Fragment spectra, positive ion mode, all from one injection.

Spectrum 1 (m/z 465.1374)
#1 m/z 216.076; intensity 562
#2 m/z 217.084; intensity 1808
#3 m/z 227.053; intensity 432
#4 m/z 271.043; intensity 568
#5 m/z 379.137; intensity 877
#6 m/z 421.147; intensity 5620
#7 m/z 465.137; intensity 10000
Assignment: Likely formula C20H26O11 ([M+Na]+, ion C20H26NaO11+). It comes off at 5.4 min.
Ranked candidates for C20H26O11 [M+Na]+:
- CC=Cc1cc(OC)c(OC2OC(COC(=O)CC(=O)O)C(O)C(O)C2O)c(OC)c1 (in silico) (18%)
- other (82%)
Peak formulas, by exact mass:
- m/z 217.084 C11H14NaO3+
- m/z 227.053 C8H12NaO6+
- m/z 271.043 C9H12NaO8+
- m/z 379.137 C17H24NaO8+ loss of C3H2O3
- m/z 421.147 C19H26NaO9+ loss of CO2
- m/z 465.137 precursor

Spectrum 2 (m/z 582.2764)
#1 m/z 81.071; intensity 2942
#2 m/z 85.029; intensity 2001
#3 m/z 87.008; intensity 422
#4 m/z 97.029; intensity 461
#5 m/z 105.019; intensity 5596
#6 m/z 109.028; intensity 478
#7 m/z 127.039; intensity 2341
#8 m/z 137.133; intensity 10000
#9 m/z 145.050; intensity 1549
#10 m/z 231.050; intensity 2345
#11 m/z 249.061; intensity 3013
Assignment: Likely formula C25H40O14 ([M+NH4]+, ion C25H44NO14+). It comes off at 5.7 min.
Peak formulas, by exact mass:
- m/z 81.071 C6H9+
- m/z 85.029 C4H5O2+
- m/z 87.008 C3H3O3+
- m/z 97.029 C5H5O2+
- m/z 105.019 C3H5O4+
- m/z 109.028 C6H5O2+
- m/z 127.039 C6H7O3+
- m/z 137.133 C10H17+
- m/z 145.050 C6H9O4+
- m/z 231.050 C9H11O7+
- m/z 249.061 C9H13O8+

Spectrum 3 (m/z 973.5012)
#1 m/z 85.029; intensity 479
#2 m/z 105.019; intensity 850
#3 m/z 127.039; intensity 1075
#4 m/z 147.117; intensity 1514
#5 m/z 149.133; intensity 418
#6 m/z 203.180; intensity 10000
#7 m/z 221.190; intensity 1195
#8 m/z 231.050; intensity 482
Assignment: Ion formula C48H77O20+; adduct and structure open. It comes off at 5.6 min.
Peak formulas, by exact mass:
- m/z 85.029 C4H5O2+
- m/z 105.019 C3H5O4+
- m/z 127.039 C6H7O3+
- m/z 147.117 C11H15+
- m/z 149.133 C11H17+
- m/z 203.180 C15H23+
- m/z 221.190 C15H25O+
- m/z 231.050 C9H11O7+

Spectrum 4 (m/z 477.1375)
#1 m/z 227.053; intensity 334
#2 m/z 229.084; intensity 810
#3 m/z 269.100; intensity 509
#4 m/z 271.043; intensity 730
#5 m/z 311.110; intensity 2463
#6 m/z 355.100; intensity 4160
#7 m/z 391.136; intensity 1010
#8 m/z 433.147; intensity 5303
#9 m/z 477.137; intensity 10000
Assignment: Likely formula C21H26O11 ([M+Na]+, ion C21H26NaO11+). It comes off at 5.7 min.
Ranked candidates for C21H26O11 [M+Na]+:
- CC(=CCOC(=O)c1ccccc1)COC1OC(COC(=O)CC(=O)O)C(O)C(O)C1O (in silico) (15%)
- other (85%)
Peak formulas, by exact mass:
- m/z 227.053 C8H12NaO6+
- m/z 229.084 C12H14NaO3+
- m/z 269.100 C11H18NaO6+
- m/z 271.043 C9H12NaO8+
- m/z 311.110 C13H20NaO7+
- m/z 355.100 C14H20NaO9+
- m/z 391.136 C18H24NaO8+ loss of C3H2O3
- m/z 433.147 C20H26NaO9+ loss of CO2
- m/z 477.137 precursor

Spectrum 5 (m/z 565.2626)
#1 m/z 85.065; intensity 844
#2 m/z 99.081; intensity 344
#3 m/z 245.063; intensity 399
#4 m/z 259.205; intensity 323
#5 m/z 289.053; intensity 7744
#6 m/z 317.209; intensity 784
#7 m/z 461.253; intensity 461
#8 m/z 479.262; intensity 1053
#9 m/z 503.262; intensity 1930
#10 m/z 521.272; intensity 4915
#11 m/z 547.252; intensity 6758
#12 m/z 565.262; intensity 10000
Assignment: Likely formula C27H42O11 ([M+Na]+, ion C27H42NaO11+). It comes off at 5.6 min.
Peak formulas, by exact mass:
- m/z 85.065 C5H9O+
- m/z 99.081 C6H11O+
- m/z 245.063 C8H14NaO7+
- m/z 259.205 C18H27O+
- m/z 289.053 C9H14NaO9+
- m/z 317.209 C18H30NaO3+
- m/z 479.262 C24H40NaO8+ loss of C3H2O3
- m/z 503.262 C26H40NaO8+ loss of CH2O3
- m/z 521.272 C26H42NaO9+ loss of CO2
- m/z 547.252 C27H40NaO10+ loss of H2O
- m/z 565.262 precursor

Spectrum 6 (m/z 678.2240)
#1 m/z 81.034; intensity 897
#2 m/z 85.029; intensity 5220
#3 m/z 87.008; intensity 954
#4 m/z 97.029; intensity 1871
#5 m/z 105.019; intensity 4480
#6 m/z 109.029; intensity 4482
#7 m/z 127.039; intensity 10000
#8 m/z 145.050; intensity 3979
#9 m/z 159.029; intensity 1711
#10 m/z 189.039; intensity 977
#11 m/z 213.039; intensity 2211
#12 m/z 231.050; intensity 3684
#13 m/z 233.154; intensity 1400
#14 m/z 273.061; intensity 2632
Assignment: Likely formula C28H36O18 ([M+NH4]+, ion C28H40NO18+). It comes off at 5.5 min.
Peak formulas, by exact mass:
- m/z 81.034 C5H5O+
- m/z 85.029 C4H5O2+
- m/z 87.008 C3H3O3+
- m/z 97.029 C5H5O2+
- m/z 105.019 C3H5O4+
- m/z 109.029 C6H5O2+
- m/z 127.039 C6H7O3+
- m/z 145.050 C6H9O4+
- m/z 159.029 C6H7O5+
- m/z 189.039 C7H9O6+
- m/z 213.039 C9H9O6+
- m/z 231.050 C9H11O7+
- m/z 233.154 C15H21O2+
- m/z 273.061 C11H13O8+

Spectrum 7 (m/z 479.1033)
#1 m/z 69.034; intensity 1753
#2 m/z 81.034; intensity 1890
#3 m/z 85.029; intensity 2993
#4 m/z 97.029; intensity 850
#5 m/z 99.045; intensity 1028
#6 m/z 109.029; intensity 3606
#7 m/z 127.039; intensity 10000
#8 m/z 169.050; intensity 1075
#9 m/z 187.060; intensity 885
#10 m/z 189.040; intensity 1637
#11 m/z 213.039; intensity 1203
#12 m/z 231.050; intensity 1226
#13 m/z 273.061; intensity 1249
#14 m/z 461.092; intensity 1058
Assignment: Best ion formula, uncertain: C18H23O15+. It comes off at 5.5 min.
Peak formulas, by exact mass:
- m/z 69.034 C4H5O+
- m/z 81.034 C5H5O+
- m/z 85.029 C4H5O2+
- m/z 97.029 C5H5O2+
- m/z 99.045 C5H7O2+
- m/z 109.029 C6H5O2+
- m/z 127.039 C6H7O3+
- m/z 169.050 C8H9O4+
- m/z 187.060 C8H11O5+
- m/z 189.040 C7H9O6+
- m/z 213.039 C9H9O6+
- m/z 231.050 C9H11O7+
- m/z 273.061 C11H13O8+
- m/z 461.092 C18H21O14+ loss of H2O

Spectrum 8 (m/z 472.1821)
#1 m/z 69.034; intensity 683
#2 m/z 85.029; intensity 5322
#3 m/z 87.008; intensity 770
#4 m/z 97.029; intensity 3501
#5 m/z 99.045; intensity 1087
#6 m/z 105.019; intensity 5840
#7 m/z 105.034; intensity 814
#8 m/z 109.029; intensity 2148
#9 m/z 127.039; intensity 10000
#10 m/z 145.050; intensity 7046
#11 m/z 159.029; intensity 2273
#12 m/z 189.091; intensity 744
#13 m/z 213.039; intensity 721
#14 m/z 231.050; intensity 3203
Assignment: Likely formula C21H26O11 ([M+NH4]+, ion C21H30NO11+). It comes off at 5.7 min.
Peak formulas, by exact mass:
- m/z 69.034 C4H5O+
- m/z 85.029 C4H5O2+
- m/z 87.008 C3H3O3+
- m/z 97.029 C5H5O2+
- m/z 99.045 C5H7O2+
- m/z 105.019 C3H5O4+
- m/z 105.034 C7H5O+
- m/z 109.029 C6H5O2+
- m/z 127.039 C6H7O3+
- m/z 145.050 C6H9O4+
- m/z 159.029 C6H7O5+
- m/z 189.091 C12H13O2+
- m/z 213.039 C9H9O6+
- m/z 231.050 C9H11O7+

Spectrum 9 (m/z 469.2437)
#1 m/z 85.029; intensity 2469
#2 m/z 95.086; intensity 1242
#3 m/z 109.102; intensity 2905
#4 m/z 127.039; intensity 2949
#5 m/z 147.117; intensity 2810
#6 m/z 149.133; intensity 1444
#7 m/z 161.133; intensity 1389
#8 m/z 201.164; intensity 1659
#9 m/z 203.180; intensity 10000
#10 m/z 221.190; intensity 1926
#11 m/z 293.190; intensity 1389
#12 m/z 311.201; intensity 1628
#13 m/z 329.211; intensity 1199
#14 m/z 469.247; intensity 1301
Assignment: Ion formula C24H37O9+; adduct and structure open. It comes off at 5.6 min.
Peak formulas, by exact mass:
- m/z 85.029 C4H5O2+
- m/z 95.086 C7H11+
- m/z 109.102 C8H13+
- m/z 127.039 C6H7O3+
- m/z 147.117 C11H15+
- m/z 149.133 C11H17+
- m/z 161.133 C12H17+
- m/z 201.164 C15H21+
- m/z 203.180 C15H23+
- m/z 221.190 C15H25O+
- m/z 293.190 C21H25O+
- m/z 311.201 C21H27O2+
- m/z 329.211 C21H29O3+
- m/z 469.247 precursor

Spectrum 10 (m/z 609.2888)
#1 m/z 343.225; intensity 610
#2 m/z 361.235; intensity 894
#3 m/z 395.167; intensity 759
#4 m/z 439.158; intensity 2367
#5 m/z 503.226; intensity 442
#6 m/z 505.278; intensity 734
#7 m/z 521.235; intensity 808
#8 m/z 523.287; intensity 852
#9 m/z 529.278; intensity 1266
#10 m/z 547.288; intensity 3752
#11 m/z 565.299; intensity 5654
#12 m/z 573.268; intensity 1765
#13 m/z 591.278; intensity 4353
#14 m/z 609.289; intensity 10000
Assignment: Likely formula C29H46O12 ([M+Na]+, ion C29H46NaO12+). It comes off at 5.7 min.
Peak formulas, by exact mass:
- m/z 343.225 C20H32NaO3+
- m/z 361.235 C20H34NaO4+
- m/z 395.167 C18H28NaO8+
- m/z 439.158 C19H28NaO10+
- m/z 503.226 C25H36NaO9+
- m/z 505.278 C26H42NaO8+
- m/z 521.235 C25H38NaO10+ loss of C4H8O2
- m/z 523.287 C26H44NaO9+ loss of C3H2O3
- m/z 529.278 C28H42NaO8+ loss of CH4O4
- m/z 547.288 C28H44NaO9+ loss of CH2O3
- m/z 565.299 C28H46NaO10+ loss of CO2
- m/z 591.278 C29H44NaO11+ loss of H2O
- m/z 609.289 precursor

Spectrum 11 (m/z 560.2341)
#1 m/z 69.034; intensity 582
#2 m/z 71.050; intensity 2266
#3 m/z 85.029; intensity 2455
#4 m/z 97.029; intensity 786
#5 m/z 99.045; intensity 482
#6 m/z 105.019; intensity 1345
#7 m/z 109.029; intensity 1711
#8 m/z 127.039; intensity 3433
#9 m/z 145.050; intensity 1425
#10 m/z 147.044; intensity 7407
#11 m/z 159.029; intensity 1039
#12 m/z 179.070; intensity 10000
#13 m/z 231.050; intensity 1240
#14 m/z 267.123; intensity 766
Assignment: Likely formula C25H34O13 ([M+NH4]+, ion C25H38NO13+). It comes off at 5.8 min.
Peak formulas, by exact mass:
- m/z 69.034 C4H5O+
- m/z 71.050 C4H7O+
- m/z 85.029 C4H5O2+
- m/z 97.029 C5H5O2+
- m/z 99.045 C5H7O2+
- m/z 105.019 C3H5O4+
- m/z 109.029 C6H5O2+
- m/z 127.039 C6H7O3+
- m/z 145.050 C6H9O4+
- m/z 147.044 C9H7O2+
- m/z 159.029 C6H7O5+
- m/z 179.070 C10H11O3+
- m/z 231.050 C9H11O7+
- m/z 267.123 C14H19O5+

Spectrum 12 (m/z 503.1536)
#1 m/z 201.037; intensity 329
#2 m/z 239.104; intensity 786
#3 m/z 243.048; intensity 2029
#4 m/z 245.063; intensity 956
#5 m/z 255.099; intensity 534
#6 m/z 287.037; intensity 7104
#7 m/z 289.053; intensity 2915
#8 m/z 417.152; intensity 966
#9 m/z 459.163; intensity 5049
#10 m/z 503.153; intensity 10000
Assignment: Likely formula C23H28O11 ([M+Na]+, ion C23H28NaO11+). It comes off at 5.4 min.
Peak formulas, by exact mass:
- m/z 201.037 C6H10NaO6+
- m/z 239.104 C14H16NaO2+
- m/z 243.048 C8H12NaO7+
- m/z 245.063 C8H14NaO7+
- m/z 255.099 C14H16NaO3+
- m/z 287.037 C9H12NaO9+
- m/z 289.053 C9H14NaO9+
- m/z 417.152 C20H26NaO8+ loss of C3H2O3
- m/z 459.163 C22H28NaO9+ loss of CO2
- m/z 503.153 precursor

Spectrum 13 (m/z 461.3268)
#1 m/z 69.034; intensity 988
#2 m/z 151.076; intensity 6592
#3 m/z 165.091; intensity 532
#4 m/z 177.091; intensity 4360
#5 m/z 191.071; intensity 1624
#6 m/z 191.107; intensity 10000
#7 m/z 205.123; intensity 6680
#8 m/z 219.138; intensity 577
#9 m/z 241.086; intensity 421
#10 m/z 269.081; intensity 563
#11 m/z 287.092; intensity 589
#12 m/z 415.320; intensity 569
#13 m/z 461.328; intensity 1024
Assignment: Ion formula C28H45O5+; adduct and structure open. It comes off at 5.7 min.
Peak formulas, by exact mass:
- m/z 69.034 C4H5O+
- m/z 151.076 C9H11O2+
- m/z 165.091 C10H13O2+
- m/z 177.091 C11H13O2+
- m/z 191.071 C11H11O3+
- m/z 191.107 C12H15O2+
- m/z 205.123 C13H17O2+
- m/z 219.138 C14H19O2+
- m/z 241.086 C15H13O3+
- m/z 415.320 C27H43O3+ loss of CH2O2
- m/z 461.328 precursor

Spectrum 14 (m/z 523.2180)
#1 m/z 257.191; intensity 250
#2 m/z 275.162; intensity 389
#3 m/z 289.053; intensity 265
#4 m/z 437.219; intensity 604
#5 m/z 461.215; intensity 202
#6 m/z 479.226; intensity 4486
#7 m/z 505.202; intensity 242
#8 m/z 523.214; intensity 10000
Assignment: Likely formula C24H36O11 ([M+Na]+, ion C24H36NaO11+). It comes off at 5.4 min.
Peak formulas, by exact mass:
- m/z 257.191 C18H25O+
- m/z 275.162 C15H24NaO3+
- m/z 289.053 C9H14NaO9+
- m/z 437.219 C23H33O8+ loss of CH3NaO3
- m/z 461.215 C23H34NaO8+ loss of CH2O3
- m/z 479.226 C23H36NaO9+ loss of CO2
- m/z 523.214 precursor

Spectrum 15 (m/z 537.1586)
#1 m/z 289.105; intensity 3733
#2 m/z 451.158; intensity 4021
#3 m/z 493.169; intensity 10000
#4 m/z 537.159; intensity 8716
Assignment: Likely formula C23H30O13 ([M+Na]+, ion C23H30NaO13+). It comes off at 5.7 min.
Peak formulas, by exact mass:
- m/z 289.105 C14H18NaO5+
- m/z 451.158 C20H28NaO10+ loss of C3H2O3
- m/z 493.169 C22H30NaO11+ loss of CO2
- m/z 537.159 precursor

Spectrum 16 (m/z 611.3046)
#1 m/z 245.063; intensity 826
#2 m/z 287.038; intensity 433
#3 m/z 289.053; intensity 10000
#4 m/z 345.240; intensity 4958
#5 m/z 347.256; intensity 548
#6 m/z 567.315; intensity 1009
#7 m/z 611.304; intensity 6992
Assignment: Likely formula C29H48O12 ([M+Na]+, ion C29H48NaO12+). It comes off at 5.7 min.
Peak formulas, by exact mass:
- m/z 245.063 C8H14NaO7+
- m/z 287.038 C9H12NaO9+
- m/z 289.053 C9H14NaO9+
- m/z 345.240 C20H34NaO3+
- m/z 347.256 C20H36NaO3+
- m/z 567.315 C28H48NaO10+ loss of CO2
- m/z 611.304 precursor

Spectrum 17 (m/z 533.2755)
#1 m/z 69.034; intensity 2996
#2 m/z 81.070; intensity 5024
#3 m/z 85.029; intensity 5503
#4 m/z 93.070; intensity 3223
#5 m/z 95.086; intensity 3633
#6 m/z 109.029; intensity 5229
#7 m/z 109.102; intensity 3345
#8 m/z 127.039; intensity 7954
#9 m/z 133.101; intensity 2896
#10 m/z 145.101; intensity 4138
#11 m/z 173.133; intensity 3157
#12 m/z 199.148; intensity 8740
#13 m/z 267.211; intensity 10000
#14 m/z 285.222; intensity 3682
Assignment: Ion formula C29H41O9+; adduct and structure open. It comes off at 5.7 min.
Peak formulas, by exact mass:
- m/z 69.034 C4H5O+
- m/z 81.070 C6H9+
- m/z 85.029 C4H5O2+
- m/z 93.070 C7H9+
- m/z 95.086 C7H11+
- m/z 109.029 C6H5O2+
- m/z 109.102 C8H13+
- m/z 127.039 C6H7O3+
- m/z 133.101 C10H13+
- m/z 145.101 C11H13+
- m/z 173.133 C13H17+
- m/z 199.148 C15H19+
- m/z 267.211 C20H27+
- m/z 285.222 C20H29O+

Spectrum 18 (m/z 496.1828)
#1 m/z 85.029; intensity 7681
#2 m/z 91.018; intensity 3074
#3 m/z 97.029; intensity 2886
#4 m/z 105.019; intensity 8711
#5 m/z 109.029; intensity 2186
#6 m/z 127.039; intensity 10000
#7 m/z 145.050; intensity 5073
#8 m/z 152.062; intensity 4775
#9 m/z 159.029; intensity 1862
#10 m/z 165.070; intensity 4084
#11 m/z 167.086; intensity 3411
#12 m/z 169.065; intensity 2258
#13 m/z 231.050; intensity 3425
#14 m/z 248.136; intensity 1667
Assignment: Likely formula C23H26O11 ([M+NH4]+, ion C23H30NO11+). It comes off at 5.4 min.
Peak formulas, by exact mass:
- m/z 85.029 C4H5O2+
- m/z 97.029 C5H5O2+
- m/z 105.019 C3H5O4+
- m/z 109.029 C6H5O2+
- m/z 127.039 C6H7O3+
- m/z 145.050 C6H9O4+
- m/z 152.062 C12H8+•
- m/z 159.029 C6H7O5+
- m/z 165.070 C13H9+
- m/z 167.086 C13H11+
- m/z 169.065 C12H9O+
- m/z 231.050 C9H11O7+

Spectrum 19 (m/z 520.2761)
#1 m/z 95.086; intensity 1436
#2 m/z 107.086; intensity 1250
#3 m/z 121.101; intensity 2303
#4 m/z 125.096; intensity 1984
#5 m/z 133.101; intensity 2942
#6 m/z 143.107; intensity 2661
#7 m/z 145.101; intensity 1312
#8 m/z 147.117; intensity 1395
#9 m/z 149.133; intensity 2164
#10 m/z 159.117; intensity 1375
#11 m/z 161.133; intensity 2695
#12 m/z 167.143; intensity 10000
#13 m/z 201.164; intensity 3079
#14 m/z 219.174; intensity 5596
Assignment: Likely formula C24H38O11 ([M+NH4]+, ion C24H42NO11+). It comes off at 5.4 min.
Peak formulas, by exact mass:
- m/z 95.086 C7H11+
- m/z 107.086 C8H11+
- m/z 121.101 C9H13+
- m/z 125.096 C8H13O+
- m/z 133.101 C10H13+
- m/z 143.107 C8H15O2+
- m/z 145.101 C11H13+
- m/z 147.117 C11H15+
- m/z 149.133 C11H17+
- m/z 159.117 C12H15+
- m/z 161.133 C12H17+
- m/z 167.143 C11H19O+
- m/z 201.164 C15H21+
- m/z 219.174 C15H23O+

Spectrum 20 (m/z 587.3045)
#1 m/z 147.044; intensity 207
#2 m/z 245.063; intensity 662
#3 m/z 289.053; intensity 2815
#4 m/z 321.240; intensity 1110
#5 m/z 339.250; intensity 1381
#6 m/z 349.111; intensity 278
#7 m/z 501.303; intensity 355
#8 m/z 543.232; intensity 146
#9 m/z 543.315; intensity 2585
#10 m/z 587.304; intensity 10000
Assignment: Likely formula C27H48O12 ([M+Na]+, ion C27H48NaO12+). It comes off at 5.5 min.
Peak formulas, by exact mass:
- m/z 147.044 C9H7O2+
- m/z 245.063 C8H14NaO7+
- m/z 289.053 C9H14NaO9+
- m/z 321.240 C18H34NaO3+
- m/z 339.250 C18H36NaO4+
- m/z 349.111 C12H22NaO10+
- m/z 501.303 C24H46NaO9+ loss of C3H2O3
- m/z 543.315 C26H48NaO10+ loss of CO2
- m/z 587.304 precursor

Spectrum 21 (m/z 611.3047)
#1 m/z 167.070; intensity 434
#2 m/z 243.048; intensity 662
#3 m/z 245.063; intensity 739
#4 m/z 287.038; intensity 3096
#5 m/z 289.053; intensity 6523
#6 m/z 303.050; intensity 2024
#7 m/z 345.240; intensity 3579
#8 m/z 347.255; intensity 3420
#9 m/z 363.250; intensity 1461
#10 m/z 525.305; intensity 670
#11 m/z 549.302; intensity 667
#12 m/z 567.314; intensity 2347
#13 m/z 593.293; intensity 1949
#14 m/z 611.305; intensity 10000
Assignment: Likely formula C29H48O12 ([M+Na]+, ion C29H48NaO12+). It comes off at 5.3 min.
Peak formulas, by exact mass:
- m/z 167.070 C9H11O3+
- m/z 243.048 C8H12NaO7+
- m/z 245.063 C8H14NaO7+
- m/z 287.038 C9H12NaO9+
- m/z 289.053 C9H14NaO9+
- m/z 303.050 C15H11O7+
- m/z 345.240 C20H34NaO3+
- m/z 347.255 C20H36NaO3+
- m/z 363.250 C20H36NaO4+
- m/z 525.305 C26H46NaO9+ loss of C3H2O3
- m/z 549.302 C28H46NaO9+ loss of CH2O3
- m/z 567.314 C28H48NaO10+ loss of CO2
- m/z 593.293 C29H46NaO11+ loss of H2O
- m/z 611.305 precursor

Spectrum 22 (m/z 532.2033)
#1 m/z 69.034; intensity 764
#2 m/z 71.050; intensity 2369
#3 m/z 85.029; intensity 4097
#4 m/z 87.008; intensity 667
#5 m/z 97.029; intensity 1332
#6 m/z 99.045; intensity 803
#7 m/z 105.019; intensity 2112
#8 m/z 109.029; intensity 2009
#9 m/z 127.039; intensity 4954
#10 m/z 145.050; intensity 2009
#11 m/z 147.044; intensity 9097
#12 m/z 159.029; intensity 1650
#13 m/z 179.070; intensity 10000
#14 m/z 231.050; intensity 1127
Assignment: Likely formula C23H30O13 ([M+NH4]+, ion C23H34NO13+). It comes off at 5.7 min.
Peak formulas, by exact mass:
- m/z 69.034 C4H5O+
- m/z 71.050 C4H7O+
- m/z 85.029 C4H5O2+
- m/z 87.008 C3H3O3+
- m/z 97.029 C5H5O2+
- m/z 99.045 C5H7O2+
- m/z 105.019 C3H5O4+
- m/z 109.029 C6H5O2+
- m/z 127.039 C6H7O3+
- m/z 145.050 C6H9O4+
- m/z 147.044 C9H7O2+
- m/z 159.029 C6H7O5+
- m/z 179.070 C10H11O3+
- m/z 231.050 C9H11O7+

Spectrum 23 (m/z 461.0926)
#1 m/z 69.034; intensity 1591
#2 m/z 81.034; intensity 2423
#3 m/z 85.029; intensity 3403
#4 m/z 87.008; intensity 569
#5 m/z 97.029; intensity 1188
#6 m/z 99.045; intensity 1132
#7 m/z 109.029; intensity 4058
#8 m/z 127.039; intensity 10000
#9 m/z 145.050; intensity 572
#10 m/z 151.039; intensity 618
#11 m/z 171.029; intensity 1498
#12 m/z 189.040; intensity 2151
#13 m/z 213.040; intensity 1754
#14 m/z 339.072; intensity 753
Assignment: Best ion formula, uncertain: C18H21O14+. It comes off at 5.5 min.
Peak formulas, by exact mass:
- m/z 69.034 C4H5O+
- m/z 81.034 C5H5O+
- m/z 85.029 C4H5O2+
- m/z 87.008 C3H3O3+
- m/z 97.029 C5H5O2+
- m/z 99.045 C5H7O2+
- m/z 109.029 C6H5O2+
- m/z 127.039 C6H7O3+
- m/z 145.050 C6H9O4+
- m/z 151.039 C8H7O3+
- m/z 171.029 C7H7O5+
- m/z 189.040 C7H9O6+
- m/z 213.040 C9H9O6+
- m/z 339.072 C15H15O9+

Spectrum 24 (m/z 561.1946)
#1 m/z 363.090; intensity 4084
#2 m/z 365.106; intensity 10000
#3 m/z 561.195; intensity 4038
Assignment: Likely formula C26H34O12 ([M+Na]+, ion C26H34NaO12+). It comes off at 5.6 min.
Peak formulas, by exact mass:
- m/z 363.090 C12H20NaO11+
- m/z 365.106 C12H22NaO11+
- m/z 561.195 precursor

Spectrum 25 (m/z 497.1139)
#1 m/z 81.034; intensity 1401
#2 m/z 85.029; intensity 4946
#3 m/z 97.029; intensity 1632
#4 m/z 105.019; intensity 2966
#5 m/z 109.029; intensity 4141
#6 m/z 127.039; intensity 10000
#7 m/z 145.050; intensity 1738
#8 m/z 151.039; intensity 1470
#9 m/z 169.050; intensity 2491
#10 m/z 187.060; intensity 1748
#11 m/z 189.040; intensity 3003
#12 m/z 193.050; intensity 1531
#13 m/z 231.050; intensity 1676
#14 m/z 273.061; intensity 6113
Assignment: Best ion formula, uncertain: C18H25O16+. It comes off at 5.5 min.
Peak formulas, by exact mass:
- m/z 81.034 C5H5O+
- m/z 85.029 C4H5O2+
- m/z 97.029 C5H5O2+
- m/z 105.019 C3H5O4+
- m/z 109.029 C6H5O2+
- m/z 127.039 C6H7O3+
- m/z 145.050 C6H9O4+
- m/z 151.039 C8H7O3+
- m/z 169.050 C8H9O4+
- m/z 187.060 C8H11O5+
- m/z 189.040 C7H9O6+
- m/z 193.050 C10H9O4+
- m/z 231.050 C9H11O7+
- m/z 273.061 C11H13O8+

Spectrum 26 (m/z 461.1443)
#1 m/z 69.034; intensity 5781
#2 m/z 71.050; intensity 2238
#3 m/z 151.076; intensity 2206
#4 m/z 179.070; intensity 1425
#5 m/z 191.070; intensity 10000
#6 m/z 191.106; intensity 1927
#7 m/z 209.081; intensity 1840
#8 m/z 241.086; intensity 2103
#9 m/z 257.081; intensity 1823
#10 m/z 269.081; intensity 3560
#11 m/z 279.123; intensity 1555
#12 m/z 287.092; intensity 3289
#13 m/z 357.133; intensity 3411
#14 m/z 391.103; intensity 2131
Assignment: Best ion formula, uncertain: C23H25O10+. It comes off at 5.8 min.
Peak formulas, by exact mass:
- m/z 69.034 C4H5O+
- m/z 71.050 C4H7O+
- m/z 151.076 C9H11O2+
- m/z 179.070 C10H11O3+
- m/z 191.070 C11H11O3+
- m/z 191.106 C12H15O2+
- m/z 209.081 C11H13O4+
- m/z 241.086 C15H13O3+
- m/z 257.081 C15H13O4+
- m/z 269.081 C16H13O4+
- m/z 279.123 C15H19O5+
- m/z 287.092 C16H15O5+
- m/z 357.133 C20H21O6+
- m/z 391.103 C19H19O9+ loss of C4H6O

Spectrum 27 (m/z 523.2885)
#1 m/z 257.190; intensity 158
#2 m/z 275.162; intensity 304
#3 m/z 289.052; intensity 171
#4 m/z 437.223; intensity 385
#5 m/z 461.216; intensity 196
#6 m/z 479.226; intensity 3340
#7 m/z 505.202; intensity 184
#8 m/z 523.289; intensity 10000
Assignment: Likely formula C26H44O9 ([M+Na]+, ion C26H44NaO9+). It comes off at 5.4 min.
Peak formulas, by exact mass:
- m/z 257.190 C18H25O+
- m/z 275.162 C15H24NaO3+
- m/z 289.052 C9H14NaO9+
- m/z 479.226 C23H36NaO9+ loss of C3H8
- m/z 523.289 precursor

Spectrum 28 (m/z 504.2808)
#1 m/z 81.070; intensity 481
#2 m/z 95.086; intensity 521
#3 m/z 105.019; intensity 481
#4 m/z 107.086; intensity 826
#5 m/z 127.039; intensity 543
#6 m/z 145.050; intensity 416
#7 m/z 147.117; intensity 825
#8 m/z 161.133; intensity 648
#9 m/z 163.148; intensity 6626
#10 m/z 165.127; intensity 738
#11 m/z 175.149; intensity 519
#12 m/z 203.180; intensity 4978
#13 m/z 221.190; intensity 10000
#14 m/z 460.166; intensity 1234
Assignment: Likely formula C24H38O10 ([M+NH4]+, ion C24H42NO10+). It comes off at 5.6 min.
Peak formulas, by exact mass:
- m/z 81.070 C6H9+
- m/z 95.086 C7H11+
- m/z 105.019 C3H5O4+
- m/z 107.086 C8H11+
- m/z 127.039 C6H7O3+
- m/z 145.050 C6H9O4+
- m/z 147.117 C11H15+
- m/z 161.133 C12H17+
- m/z 163.148 C12H19+
- m/z 165.127 C11H17O+
- m/z 175.149 C13H19+
- m/z 203.180 C15H23+
- m/z 221.190 C15H25O+

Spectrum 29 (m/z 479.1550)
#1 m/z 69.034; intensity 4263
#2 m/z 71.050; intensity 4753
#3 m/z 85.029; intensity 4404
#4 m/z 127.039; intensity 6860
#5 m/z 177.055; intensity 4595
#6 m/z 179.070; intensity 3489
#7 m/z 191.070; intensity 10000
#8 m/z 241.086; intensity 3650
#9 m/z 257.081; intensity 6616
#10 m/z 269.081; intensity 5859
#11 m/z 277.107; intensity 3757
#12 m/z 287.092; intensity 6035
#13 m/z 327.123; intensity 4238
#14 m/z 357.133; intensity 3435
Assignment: Best ion formula, uncertain: C23H27O11+. It comes off at 5.8 min.
Peak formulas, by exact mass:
- m/z 69.034 C4H5O+
- m/z 71.050 C4H7O+
- m/z 85.029 C4H5O2+
- m/z 127.039 C6H7O3+
- m/z 177.055 C10H9O3+
- m/z 179.070 C10H11O3+
- m/z 191.070 C11H11O3+
- m/z 241.086 C15H13O3+
- m/z 257.081 C15H13O4+
- m/z 269.081 C16H13O4+
- m/z 277.107 C15H17O5+
- m/z 287.092 C16H15O5+
- m/z 327.123 C19H19O5+
- m/z 357.133 C20H21O6+

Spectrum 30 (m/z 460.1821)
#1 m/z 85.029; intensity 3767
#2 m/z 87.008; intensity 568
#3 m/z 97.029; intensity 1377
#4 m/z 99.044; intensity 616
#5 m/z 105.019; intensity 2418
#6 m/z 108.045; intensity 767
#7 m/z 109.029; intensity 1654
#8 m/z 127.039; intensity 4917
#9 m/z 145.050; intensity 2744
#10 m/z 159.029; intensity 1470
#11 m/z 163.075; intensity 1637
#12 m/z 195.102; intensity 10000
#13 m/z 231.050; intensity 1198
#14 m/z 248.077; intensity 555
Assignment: Likely formula C20H26O11 ([M+NH4]+, ion C20H30NO11+). It comes off at 5.4 min.
Ranked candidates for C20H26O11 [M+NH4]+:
- C=CCc1cc(OC)c(OC2OC(COC(=O)CC(=O)O)C(O)C(O)C2O)c(OC)c1 (in silico) (11%)
- other (89%)
Peak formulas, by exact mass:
- m/z 85.029 C4H5O2+
- m/z 87.008 C3H3O3+
- m/z 97.029 C5H5O2+
- m/z 99.044 C5H7O2+
- m/z 105.019 C3H5O4+
- m/z 109.029 C6H5O2+
- m/z 127.039 C6H7O3+
- m/z 145.050 C6H9O4+
- m/z 159.029 C6H7O5+
- m/z 163.075 C10H11O2+
- m/z 195.102 C11H15O3+
- m/z 231.050 C9H11O7+
- m/z 248.077 C9H14NO7+

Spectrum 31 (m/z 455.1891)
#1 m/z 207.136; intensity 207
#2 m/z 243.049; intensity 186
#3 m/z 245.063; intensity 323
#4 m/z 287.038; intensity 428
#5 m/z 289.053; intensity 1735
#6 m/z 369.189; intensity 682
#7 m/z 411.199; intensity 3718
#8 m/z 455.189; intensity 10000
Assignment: Likely formula C20H32O10 ([M+Na]+, ion C20H32NaO10+). It comes off at 5.6 min.
Peak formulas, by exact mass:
- m/z 207.136 C11H20NaO2+
- m/z 243.049 C8H12NaO7+
- m/z 245.063 C8H14NaO7+
- m/z 287.038 C9H12NaO9+
- m/z 289.053 C9H14NaO9+
- m/z 369.189 C17H30NaO7+ loss of C3H2O3
- m/z 411.199 C19H32NaO8+ loss of CO2
- m/z 455.189 precursor

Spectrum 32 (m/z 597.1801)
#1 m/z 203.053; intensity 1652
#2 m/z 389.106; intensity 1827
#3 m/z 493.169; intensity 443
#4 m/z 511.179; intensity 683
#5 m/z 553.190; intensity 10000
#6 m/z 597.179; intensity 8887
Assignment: Likely formula C25H34O15 ([M+Na]+, ion C25H34NaO15+). It comes off at 5.3 min.
Peak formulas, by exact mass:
- m/z 203.053 C6H12NaO6+
- m/z 389.106 C14H22NaO11+
- m/z 493.169 C22H30NaO11+
- m/z 511.179 C22H32NaO12+ loss of C3H2O3
- m/z 553.190 C24H34NaO13+ loss of CO2
- m/z 597.179 precursor

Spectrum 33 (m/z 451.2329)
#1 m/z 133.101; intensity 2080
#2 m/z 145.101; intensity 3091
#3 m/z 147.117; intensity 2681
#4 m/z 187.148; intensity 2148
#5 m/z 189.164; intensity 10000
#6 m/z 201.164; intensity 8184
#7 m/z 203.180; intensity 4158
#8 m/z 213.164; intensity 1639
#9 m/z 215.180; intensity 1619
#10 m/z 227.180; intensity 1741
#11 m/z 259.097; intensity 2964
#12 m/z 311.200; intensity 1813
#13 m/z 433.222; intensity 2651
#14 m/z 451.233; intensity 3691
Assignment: Best ion formula, uncertain: C24H35O8+. It comes off at 5.6 min.
Peak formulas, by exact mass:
- m/z 133.101 C10H13+
- m/z 145.101 C11H13+
- m/z 147.117 C11H15+
- m/z 187.148 C14H19+
- m/z 189.164 C14H21+
- m/z 201.164 C15H21+
- m/z 203.180 C15H23+
- m/z 213.164 C16H21+
- m/z 215.180 C16H23+
- m/z 227.180 C17H23+
- m/z 259.097 C15H15O4+
- m/z 311.200 C21H27O2+
- m/z 433.222 C24H33O7+ loss of H2O
- m/z 451.233 precursor

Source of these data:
Sample origin: Coreopsis lanceolata
Instrument: Orbitrap Fusion
Setting: botanical garden, adult live plants
Material: leaf
Project: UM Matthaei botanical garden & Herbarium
Keywords: Plant peptides
Repository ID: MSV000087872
